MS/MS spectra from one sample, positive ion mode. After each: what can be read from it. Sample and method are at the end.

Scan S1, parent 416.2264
216.1240	100	C10H18NO4+
159.0683	35	C10H9NO+•
202.1090	24	C9H16NO4+
123.1220	12
145.0531	9
217.1279	8
416.2267	8	C20H34NO8+ (precursor)
115.0437	7
242.1387	7	C12H20NO4+
102.0966	3
258.0783	3
228.1265	3
160.0720	3
99.0493	3
-> Likely formula C20H33NO8 ([M+H]+, ion C20H34NO8+). RT = 2.8 min.
Chance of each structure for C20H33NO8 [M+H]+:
  COC(=O)CCC(=O)OCCN1C(C)(C)CC(OC(=O)CCC(=O)O)CC1(C)C (in silico), p=0.17
  something else, p=0.83

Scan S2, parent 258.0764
258.0769	100	C14H12NO4+ (precursor)
240.0659	45	C14H10NO3+ (H2O lost)
213.0557	31	C13H9O3+ (CH3NO lost)
212.0721	19	C13H10NO2+ (CH2O2 lost)
230.0815	16	C13H12NO3+ (CO lost)
123.0479	12
148.0418	11
137.0266	10
215.0587	9
241.0684	8
149.0263	7
184.0772	6	C12H10NO+ (C2H2O3 lost)
164.0356	6	C8H6NO3+ (C6H6O lost)
216.0664	6	C12H10NO3+ (C2H2O lost)
-> Likely formula C14H11NO4 ([M+H]+, ion C14H12NO4+). RT = 3.3 min.
Chance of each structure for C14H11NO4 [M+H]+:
  Clitocybin A, O=C1c2cc(O)cc(O)c2CN1c1ccc(O)cc1, p=0.15
  something else, p=0.85

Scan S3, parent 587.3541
305.1717	100	C16H26NaO4+
306.1753	18
287.1611	17	C16H24NaO3+
259.1668	4
265.1791	3
288.1642	3
307.1795	2
-> Ion formula C32H52NaO8+; adduct and structure open. RT = 4.3 min

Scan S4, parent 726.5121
354.2377	100	C13H32N5O6+
439.2906	53
496.3126	43
326.2429	25	C12H32N5O5+
269.1859	20
355.2406	20
440.2933	13
497.3151	11
212.1649	9	C12H22NO2+
609.3964	6	C30H53N6O7+
228.1350	6	C10H18N3O3+
327.2462	5
285.1563	4
270.1881	3
-> Likely formula C36H67N7O8 ([M+H]+, ion C36H68N7O8+). Likely class: Polypeptides. RT = 6.0 min

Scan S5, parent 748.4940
748.4950	100	C42H71NO8P+ (precursor)
184.0745	3	C5H15NO4P+
313.2730	2	C19H37O3+
730.4894	1	C42H69NO7P+ (H2O lost)
269.1869	1
368.2523	1
453.3031	1
454.2975	1
603.3832	1	C35H56O6P+
314.2762	1
731.4963	1	C42H70NO7P+•
-> Lipid: PC 34:7 (C42H70NO8P, [M+H]+). RT = 6.0 min

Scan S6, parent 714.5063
573.4867	100
574.4895	38
317.2475	14	C21H33O2+
575.4979	13
261.2213	10	C18H29O+
239.2375	9	C16H31O+
304.2636	7	C20H34NO+
313.2720	7
335.2552	5
243.2117	5	C18H27+
149.1365	5
135.1205	4
121.1062	3
161.1356	3
-> Lipid: PE 34:3 (C39H72NO8P, [M+H]+). Only the total of carbons and double bonds is known. RT = 8.2 min

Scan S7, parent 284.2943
284.2942	100	C18H38NO+ (precursor)
266.2845	16	C18H36N+ (H2O lost)
98.1039	3
97.1049	2
267.2924	2
112.1137	1	C7H14N+
182.1931	1
140.1487	1
252.2682	1	C17H34N+ (CH4O lost)
168.1778	1
253.2678	1
264.2681	1
97.0886	1
187.0599	1
-> Likely formula C18H37NO ([M+H]+, ion C18H38NO+). RT = 8.5 min.
Chance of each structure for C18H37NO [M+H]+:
  N-octadecylidenehydroxylamine, CCCCCCCCCCCCCCCCCC=NO, p=0.32
  N-octadecan-2-ylidenehydroxylamine, CCCCCCCCCCCCCCCCC(C)=NO, p=0.13
  something else, p=0.55

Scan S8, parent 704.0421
644.0079	100	C16H17ClF2N3O20+ (C3H5F lost)
602.0163	37
582.0188	10
645.9857	9
603.0262	9
645.0094	9
644.9501	8
697.9921	7
519.9777	7
685.9833	6
102.9744	6	C4HClF+
415.9714	5
405.0085	5
562.0057	5
-> Formula only (level 4): C19H21ClF3N3O20, [M+H]+. RT = 13.9 min

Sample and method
Sample origin: Trachymyrmex septentrionalis fungus garden with Trichoderma
Acquired on: impact
Study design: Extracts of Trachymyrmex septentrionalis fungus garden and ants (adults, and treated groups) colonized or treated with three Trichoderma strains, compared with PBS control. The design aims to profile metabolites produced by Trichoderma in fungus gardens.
Extract: dichloromethane-methanol 2:1
Material: fungus garden
Title: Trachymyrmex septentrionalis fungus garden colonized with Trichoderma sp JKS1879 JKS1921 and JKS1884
Tags: Fungus garden, Trichoderma
Repository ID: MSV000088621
